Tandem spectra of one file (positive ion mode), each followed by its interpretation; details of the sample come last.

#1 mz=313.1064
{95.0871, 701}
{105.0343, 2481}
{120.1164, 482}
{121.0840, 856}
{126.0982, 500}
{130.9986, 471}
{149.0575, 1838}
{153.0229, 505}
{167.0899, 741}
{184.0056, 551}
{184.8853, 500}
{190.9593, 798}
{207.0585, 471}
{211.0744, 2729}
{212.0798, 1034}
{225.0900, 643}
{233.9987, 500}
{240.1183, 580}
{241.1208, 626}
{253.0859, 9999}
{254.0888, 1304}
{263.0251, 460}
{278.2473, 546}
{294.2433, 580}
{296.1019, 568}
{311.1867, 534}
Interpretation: Ion formula C18H17O5+; adduct and structure open. Confidence 0.95. RT 4.1 min.
Peak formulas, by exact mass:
- m/z 105.0343 C7H5O+
- m/z 211.0744 C14H11O2+ (C4H6O3 lost)
- m/z 225.0900 C15H13O2+ (C3H4O3 lost)
- m/z 253.0859 C16H13O3+ (C2H4O2 lost)

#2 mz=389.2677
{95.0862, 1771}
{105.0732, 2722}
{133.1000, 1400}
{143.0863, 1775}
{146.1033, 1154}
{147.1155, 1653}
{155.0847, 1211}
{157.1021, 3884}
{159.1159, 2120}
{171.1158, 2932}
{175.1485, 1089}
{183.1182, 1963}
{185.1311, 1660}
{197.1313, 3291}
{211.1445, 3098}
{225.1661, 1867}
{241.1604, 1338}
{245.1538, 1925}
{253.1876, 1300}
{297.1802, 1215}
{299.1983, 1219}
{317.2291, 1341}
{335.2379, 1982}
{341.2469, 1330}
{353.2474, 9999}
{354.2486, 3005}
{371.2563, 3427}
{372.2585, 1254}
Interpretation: Ion formula C24H37O4+; adduct and structure open. Confidence 1.00. RT 4.2 min.
Peak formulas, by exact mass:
- m/z 95.0862 C7H11+
- m/z 143.0863 C11H11+
- m/z 155.0847 C12H11+
- m/z 159.1159 C12H15+
- m/z 171.1158 C13H15+
- m/z 175.1485 C13H19+
- m/z 197.1313 C15H17+ (C9H20O4 lost)
- m/z 245.1538 C16H21O2+ (C8H16O2 lost)
- m/z 335.2379 C24H31O+ (3 H2O lost)
- m/z 341.2469 C23H33O2+ (CH4O2 lost)
- m/z 353.2474 C24H33O2+ (2 H2O lost)
- m/z 371.2563 C24H35O3+ (H2O lost)
Structure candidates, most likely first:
- 0.08 CC(CCC(=O)O)C1CCC2C3C(O)C(O)C4CC(O)CCC4(C)C3CC(O)C12C as [M+H-2H2O]+
- 0.07 7-Ketodeoxycholic acid, CC(CCC(=O)O)C1CCC2C3C(=O)CC4CC(O)CCC4(C)C3CC(O)C12C as [M+H-H2O]+
- 0.05 3,12-Diketocholanic acid, CC(CCC(=O)O)C1CCC2C3CCC4CC(=O)CCC4(C)C3CC(=O)C12C as [M+H]+
- 0.80 not listed

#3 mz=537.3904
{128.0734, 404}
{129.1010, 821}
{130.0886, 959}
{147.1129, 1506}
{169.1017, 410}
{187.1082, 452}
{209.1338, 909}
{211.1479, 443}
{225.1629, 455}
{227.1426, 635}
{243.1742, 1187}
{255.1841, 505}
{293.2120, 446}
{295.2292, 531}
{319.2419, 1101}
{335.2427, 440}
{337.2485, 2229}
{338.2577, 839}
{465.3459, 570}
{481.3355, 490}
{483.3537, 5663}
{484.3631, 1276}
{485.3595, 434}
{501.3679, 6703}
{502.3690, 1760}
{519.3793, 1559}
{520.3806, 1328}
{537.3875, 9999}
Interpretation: Level 3: C30H52N2O6 | [M+H]+ | Lys-CA or isomer | CC(CCC(=O)NC(CCCCN)C(=O)O)C1CCC2C3C(O)CC4CC(O)CCC4(C)C3CC(O)C12C. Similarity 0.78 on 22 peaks. RT 4.3 min.
Peak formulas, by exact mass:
- m/z 147.1129 C6H15N2O2+
- m/z 211.1479 C16H19+
- m/z 225.1629 C17H21+
- m/z 227.1426 C16H19O+
- m/z 243.1742 C17H23O+
- m/z 465.3459 C30H45N2O2+ (H8O4 lost)
- m/z 484.3631 C27H50NO6+ (C3H3N lost)
- m/z 501.3679 C30H49N2O4+ (2 H2O lost)
- m/z 519.3793 C30H51N2O5+ (H2O lost)
- m/z 537.3875 C30H53N2O6+ precursor

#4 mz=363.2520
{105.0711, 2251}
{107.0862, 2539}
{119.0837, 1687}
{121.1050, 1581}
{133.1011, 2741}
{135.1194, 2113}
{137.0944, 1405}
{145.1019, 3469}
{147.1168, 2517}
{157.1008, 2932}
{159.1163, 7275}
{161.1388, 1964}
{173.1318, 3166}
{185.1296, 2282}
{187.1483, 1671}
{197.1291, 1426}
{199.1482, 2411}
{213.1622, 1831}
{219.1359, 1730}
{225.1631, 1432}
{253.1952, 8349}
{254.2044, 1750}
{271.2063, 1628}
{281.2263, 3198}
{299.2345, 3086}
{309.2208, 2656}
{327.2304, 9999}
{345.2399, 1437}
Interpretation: Ion formula C22H35O4+; adduct and structure open. Confidence 0.99. RT 4.4 min.
Peak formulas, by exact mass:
- m/z 107.0862 C8H11+
- m/z 133.1011 C10H13+
- m/z 145.1019 C11H13+
- m/z 147.1168 C11H15+
- m/z 157.1008 C12H13+
- m/z 159.1163 C12H15+
- m/z 173.1318 C13H17+ (C9H18O4 lost)
- m/z 187.1483 C14H19+ (C8H16O4 lost)
- m/z 199.1482 C15H19+ (C7H16O4 lost)
- m/z 253.1952 C19H25+ (C3H10O4 lost)
- m/z 271.2063 C19H27O+ (C3H8O3 lost)
- m/z 281.2263 C21H29+ (CH6O4 lost)
- m/z 309.2208 C22H29O+ (3 H2O lost)
- m/z 327.2304 C22H31O2+ (2 H2O lost)
Structure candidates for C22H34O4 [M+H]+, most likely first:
- 0.13 CC1C(=O)OC2CC3C4CCC5CC(O)C(O)CC5(C)C4CCC3(C)C21
- 0.04 CC(C(=O)O)C1CCC2C3CCC4CC(O)CCC4(C)C3C(=O)CC12C
- 0.83 not listed

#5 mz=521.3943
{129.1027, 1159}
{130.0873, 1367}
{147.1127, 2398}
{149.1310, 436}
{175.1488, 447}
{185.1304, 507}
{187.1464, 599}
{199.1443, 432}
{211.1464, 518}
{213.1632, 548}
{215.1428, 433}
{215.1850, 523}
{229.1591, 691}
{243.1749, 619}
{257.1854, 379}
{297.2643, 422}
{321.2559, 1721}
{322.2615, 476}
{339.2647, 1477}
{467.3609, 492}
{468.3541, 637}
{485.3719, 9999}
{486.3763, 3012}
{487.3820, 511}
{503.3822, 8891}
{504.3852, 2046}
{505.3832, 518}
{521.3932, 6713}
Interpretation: [M+H]+, C30H52N2O5, CC(CCC(=O)NC(CCCCN)C(=O)O)C1CCC2C3CCC4CC(O)CCC4(C)C3CC(O)C12C, Lys-DCA [level 2] The spectrum does not separate it from Lys-CDCA (CC(CCC(=O)NC(CCCCN)C(=O)O)C1CCC2C3C(O)CC4CC(O)CCC4(C)C3CCC12C). RT 4.7 min.
Peak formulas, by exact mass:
- m/z 129.1027 C6H13N2O+
- m/z 147.1127 C6H15N2O2+
- m/z 175.1488 C13H19+
- m/z 213.1632 C16H21+
- m/z 229.1591 C16H21O+
- m/z 243.1749 C17H23O+
- m/z 467.3609 C30H47N2O2+ (3 H2O lost)
- m/z 485.3719 C30H49N2O3+ (2 H2O lost)
- m/z 503.3822 C30H51N2O4+ (H2O lost)
- m/z 521.3932 C30H53N2O5+ precursor

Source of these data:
Sample origin: Mus musculus
Mass spectrometer: impact
Health: healthy
Extract: methanol-water (1:1)
Material: caecum tissue
Method: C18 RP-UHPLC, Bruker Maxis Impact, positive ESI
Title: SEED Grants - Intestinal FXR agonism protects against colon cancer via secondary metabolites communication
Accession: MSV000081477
